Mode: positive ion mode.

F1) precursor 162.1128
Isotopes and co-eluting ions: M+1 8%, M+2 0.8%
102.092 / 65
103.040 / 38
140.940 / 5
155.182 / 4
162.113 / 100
Ion formula C7H16NO3+; adduct and structure open. Estimated probability 1.00. Retention 0.7 min. Energy setting: 15.
Assigned peaks: 102.092 = C5H12NO+ loss of C2H4O2; 103.040 = C4H7O3+ loss of C3H9N; 162.113 = C7H16NO3+ (precursor)

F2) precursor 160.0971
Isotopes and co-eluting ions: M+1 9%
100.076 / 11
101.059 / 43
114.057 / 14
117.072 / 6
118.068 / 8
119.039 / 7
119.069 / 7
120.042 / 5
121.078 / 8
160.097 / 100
Ion formula C7H14NO3+; adduct and structure open. Estimated probability 0.94. Retention 0.8 min. Energy setting: 15.
Assigned peaks: 100.076 = C5H10NO+ loss of C2H4O2; 101.059 = C5H9O2+ loss of C2H5NO; 119.069 = C5H11O3+ loss of C2H3N; 160.097 = C7H14NO3+ (precursor)

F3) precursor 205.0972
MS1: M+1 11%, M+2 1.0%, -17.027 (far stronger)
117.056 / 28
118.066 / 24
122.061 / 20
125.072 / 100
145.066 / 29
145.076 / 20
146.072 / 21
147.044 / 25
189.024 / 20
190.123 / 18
Ion formula C11H13N2O2+; adduct and structure open. Estimated probability 0.94. Retention 2.1 min. Energy setting: 15.
Assigned peaks: 118.066 = C8H8N+ loss of C3H5NO2; 122.061 = C7H8NO+ loss of C4H5NO; 125.072 = C6H9N2O+ loss of C5H4O; 145.066 = C10H9O+ loss of CH4N2O; 145.076 = C9H9N2+ loss of C2H4O2; 147.044 = C9H7O2+ loss of C2H6N2

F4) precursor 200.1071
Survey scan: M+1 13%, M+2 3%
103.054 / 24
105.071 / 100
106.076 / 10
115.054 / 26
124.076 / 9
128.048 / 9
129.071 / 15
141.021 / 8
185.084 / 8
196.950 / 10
Best ion formula, uncertain: C13H14NO+. Estimated probability 0.79. Retention 2.5 min. Energy setting: 15.
Assigned peaks: 103.054 = C8H7+ loss of C5H7NO; 105.071 = C8H9+ loss of C5H5NO; 115.054 = C9H7+ loss of C4H7NO; 124.076 = C7H10NO+ loss of C6H4; 128.048 = C9H6N+ loss of C4H8O; 129.071 = C10H9+ loss of C3H5NO

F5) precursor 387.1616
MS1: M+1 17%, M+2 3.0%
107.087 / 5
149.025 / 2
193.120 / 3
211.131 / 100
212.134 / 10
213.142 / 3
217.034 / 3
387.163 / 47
Likely formula C16H28O9 ([M+Na]+, ion C16H28NaO9+). Estimated probability 0.96. Retention 3.4 min. Energy setting: 15.
Assigned peaks: 107.087 = C8H11+; 211.131 = C10H20NaO3+ loss of C6H8O6; 387.163 = C16H28NaO9+ (precursor)

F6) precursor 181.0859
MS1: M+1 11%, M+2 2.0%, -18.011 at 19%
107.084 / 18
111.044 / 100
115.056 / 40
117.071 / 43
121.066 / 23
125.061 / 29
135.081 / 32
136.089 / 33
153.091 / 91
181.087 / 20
Likely formula C10H12O3 ([M+H]+, ion C10H13O3+). Estimated probability 0.88. Retention 3.6 min. Energy setting: 15.
Assigned peaks: 111.044 = C6H7O2+ loss of C4H6O; 115.056 = C9H7+ loss of CH6O3; 117.071 = C9H9+ loss of CH2O2 + H2O; 121.066 = C8H9O+ loss of C2H4O2; 125.061 = C7H9O2+ loss of C3H4O; 135.081 = C9H11O+ loss of CH2O2; 153.091 = C9H13O2+ loss of CO; 181.087 = C10H13O3+ (precursor)

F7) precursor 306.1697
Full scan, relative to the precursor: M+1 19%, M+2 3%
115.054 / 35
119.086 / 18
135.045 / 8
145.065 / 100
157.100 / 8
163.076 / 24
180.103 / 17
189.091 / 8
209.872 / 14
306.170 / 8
Ion formula C17H24NO4+; adduct and structure open. Estimated probability 0.99. Retention 5.9 min. Energy setting: 15.
Assigned peaks: 115.054 = C9H7+ loss of C8H17NO4; 119.086 = C9H11+ loss of C8H13NO4; 135.045 = C8H7O2+ loss of C9H17NO2; 145.065 = C10H9O+ loss of C7H15NO3; 157.100 = C12H13+ loss of C5H11NO4; 163.076 = C10H11O2+ loss of C7H13NO2; 180.103 = C10H14NO2+ loss of C7H10O2; 189.091 = C12H13O2+ loss of C5H11NO2; 306.170 = C17H24NO4+ (precursor)

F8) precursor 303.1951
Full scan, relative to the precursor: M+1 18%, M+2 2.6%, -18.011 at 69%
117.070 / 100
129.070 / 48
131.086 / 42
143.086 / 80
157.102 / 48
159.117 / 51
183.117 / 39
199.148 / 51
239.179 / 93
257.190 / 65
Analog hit: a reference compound | CC1C(=O)CC2C3CCC(C(=O)O)C12CC3(C)CO | [M+H-H2O]+ | delta +54.0470 | +C4H6. That gives C19H27O3+. The link is tentative. Retention 6.0 min. Energy setting: 15.
Assigned peaks: 117.070 = C9H9+ loss of C10H18O3; 129.070 = C10H9+ loss of C9H18O3; 131.086 = C10H11+ loss of C9H16O3; 143.086 = C11H11+ loss of C8H16O3; 157.102 = C12H13+ loss of C7H14O3; 159.117 = C12H15+ loss of C7H12O3; 183.117 = C14H15+ loss of C5H12O3; 199.148 = C15H19+ loss of C4H8O3; 239.179 = C18H23+ loss of CH2O2 + H2O; 257.190 = C18H25O+ loss of CH2O2

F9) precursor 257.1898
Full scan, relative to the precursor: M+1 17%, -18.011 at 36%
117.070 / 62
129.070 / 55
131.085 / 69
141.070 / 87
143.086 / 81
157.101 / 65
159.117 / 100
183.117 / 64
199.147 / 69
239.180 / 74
Ion formula C18H25O+; adduct and structure open. Estimated probability 1.00. May be an in-source fragment of F8. Retention 6.0 min. Energy setting: 15.
Assigned peaks: 117.070 = C9H9+ loss of C9H16O; 129.070 = C10H9+ loss of C8H16O; 131.085 = C10H11+ loss of C8H14O; 141.070 = C11H9+ loss of C7H16O; 143.086 = C11H11+ loss of C7H14O; 157.101 = C12H13+ loss of C6H12O; 159.117 = C12H15+ loss of C6H10O; 183.117 = C14H15+ loss of C4H10O; 199.147 = C15H19+ loss of C3H6O; 239.180 = C18H23+ loss of H2O

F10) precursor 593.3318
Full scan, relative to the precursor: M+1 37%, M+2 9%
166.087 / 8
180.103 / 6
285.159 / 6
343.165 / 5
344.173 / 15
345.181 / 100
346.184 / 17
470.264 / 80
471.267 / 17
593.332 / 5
Likely formula C33H44N4O6 ([M+H]+, ion C33H45N4O6+). Class: Tetrapyrroles and derivatives. Estimated probability 0.98. Retention 6.3 min. Energy setting: 15.
Assigned peaks: 166.087 = C9H12NO2+; 180.103 = C10H14NO2+; 285.159 = C17H21N2O2+; 343.165 = C19H23N2O4+; 345.181 = C19H25N2O4+; 470.264 = C26H36N3O5+ loss of C7H9NO; 593.332 = C33H45N4O6+ (precursor)
Chance of each structure for C33H44N4O6 [M+H]+: Urobilinogen, CCC1=C(C)C(Cc2[nH]c(Cc3[nH]c(CC4NC(=O)C(C)=C4CC)c(C)c3CCC(=O)O)c(CCC(=O)O)c2C)NC1=O 0.49; CCC1=C(C)C(Cc2[nH]c(Cc3[nH]c(CC4NC(=O)C(CC)=C4C)c(C)c3CCC(=O)O)c(CCC(=O)O)c2C)NC1=O 0.03; CCC=C(C)C(Cc1[nH]c(C=C2N=C(CC3NC(=O)C(C)=C3CC)C(C)=C2CCC(=O)O)c(CCC(=O)O)c1C)NC=O 0.03; other 0.45

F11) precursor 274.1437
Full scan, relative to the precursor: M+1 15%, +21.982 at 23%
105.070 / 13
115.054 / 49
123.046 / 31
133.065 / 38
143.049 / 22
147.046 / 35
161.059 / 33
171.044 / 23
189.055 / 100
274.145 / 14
Ion formula C16H20NO3+; adduct and structure open. Estimated probability 1.00. Retention 6.4 min. Energy setting: 15.
Assigned peaks: 105.070 = C8H9+ loss of C8H11NO3; 115.054 = C9H7+ loss of C7H13NO3; 123.046 = C7H7O2+ loss of C9H13NO; 133.065 = C9H9O+ loss of C7H11NO2; 143.049 = C10H7O+ loss of C6H13NO2; 161.059 = C10H9O2+ loss of C6H11NO; 171.044 = C11H7O2+ loss of C5H13NO; 189.055 = C11H9O3+ loss of C5H11N; 274.145 = C16H20NO3+ (precursor)

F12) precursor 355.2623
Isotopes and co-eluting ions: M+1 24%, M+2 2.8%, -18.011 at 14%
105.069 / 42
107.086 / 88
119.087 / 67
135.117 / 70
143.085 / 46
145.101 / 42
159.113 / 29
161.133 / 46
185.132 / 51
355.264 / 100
Ion formula C24H35O2+; adduct and structure open. Class: Steroids and steroid derivatives. May be an in-source fragment. Estimated probability 1.00. Retention 6.7 min. Energy setting: 15.
Assigned peaks: 105.069 = C8H9+; 107.086 = C8H11+; 135.117 = C10H15+; 143.085 = C11H11+; 145.101 = C11H13+; 161.133 = C12H17+ loss of C12H18O2; 185.132 = C14H17+ loss of C10H18O2; 355.264 = C24H35O2+ (precursor)

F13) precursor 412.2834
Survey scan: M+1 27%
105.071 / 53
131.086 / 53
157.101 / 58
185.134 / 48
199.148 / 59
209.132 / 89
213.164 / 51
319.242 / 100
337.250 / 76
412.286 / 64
Ion formula C26H38NO3+; adduct and structure open. Class: Steroids and steroid derivatives. Estimated probability 0.99. Retention 6.9 min. Energy setting: 15.
Assigned peaks: 105.071 = C8H9+; 131.086 = C10H11+; 157.101 = C12H13+; 185.134 = C14H17+; 199.148 = C15H19+; 209.132 = C16H17+; 213.164 = C16H21+ loss of C10H17NO3; 319.242 = C24H31+ loss of C2H7NO3; 337.250 = C24H33O+ loss of C2H5NO2; 412.286 = C26H38NO3+ (precursor)

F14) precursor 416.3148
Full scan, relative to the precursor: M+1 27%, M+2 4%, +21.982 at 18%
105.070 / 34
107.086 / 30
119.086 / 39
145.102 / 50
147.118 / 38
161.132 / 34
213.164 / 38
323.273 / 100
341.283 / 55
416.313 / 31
Ion formula C26H42NO3+; adduct and structure open. Class: Steroids and steroid derivatives. Estimated probability 1.00. Retention 7.5 min. Energy setting: 15.
Assigned peaks: 105.070 = C8H9+; 107.086 = C8H11+; 119.086 = C9H11+; 145.102 = C11H13+; 147.118 = C11H15+; 161.132 = C12H17+; 213.164 = C16H21+; 323.273 = C24H35+ loss of C2H7NO3; 341.283 = C24H37O+ loss of C2H5NO2; 416.313 = C26H42NO3+ (precursor)

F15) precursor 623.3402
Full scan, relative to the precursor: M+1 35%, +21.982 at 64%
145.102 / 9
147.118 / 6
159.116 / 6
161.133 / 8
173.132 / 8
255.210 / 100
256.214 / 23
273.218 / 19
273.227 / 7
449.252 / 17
Likely formula C33H50O11 ([M+H]+, ion C33H51O11+). Class: Steroids and steroid derivatives. Estimated probability 0.91. Retention 7.9 min. Energy setting: 15.
Assigned peaks: 145.102 = C11H13+; 147.118 = C11H15+; 159.116 = C12H15+; 161.133 = C12H17+; 173.132 = C13H17+; 255.210 = C19H27+; 449.252 = C25H37O7+ loss of C8H14O4
Chance of each structure for C33H50O11 [M+H]+: CC1C2C(CC3C4CCC5CC(OC6OC(C(=O)O)C(O)C(O)C6O)CCC5(C)C4CCC32C)OC12CCC(C(=O)O)CO2 (in silico) 0.14; other 0.86

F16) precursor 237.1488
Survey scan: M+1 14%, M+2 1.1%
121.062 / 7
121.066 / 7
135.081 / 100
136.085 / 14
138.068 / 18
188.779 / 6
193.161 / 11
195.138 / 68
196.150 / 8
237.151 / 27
Ion formula C14H21O3+; adduct and structure open. Estimated probability 0.94. Retention 8.5 min. Energy setting: 15.
Assigned peaks: 121.066 = C8H9O+ loss of C6H12O2; 135.081 = C9H11O+ loss of C5H10O2; 195.138 = C12H19O2+ loss of C2H2O; 237.151 = C14H21O3+ (precursor)
Chance of each structure for C14H20O3 [M+H]+: (5-methoxy-2,3-dimethyl-6-propylphenyl) acetate, CCCc1c(OC)cc(C)c(C)c1OC(C)=O 0.09; Terrefuranone, CCC=CC=CC1(C)OC(CC(C)O)=CC1=O 0.03; other 0.88

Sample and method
Acquired on: Waters SYNAPT G2-S
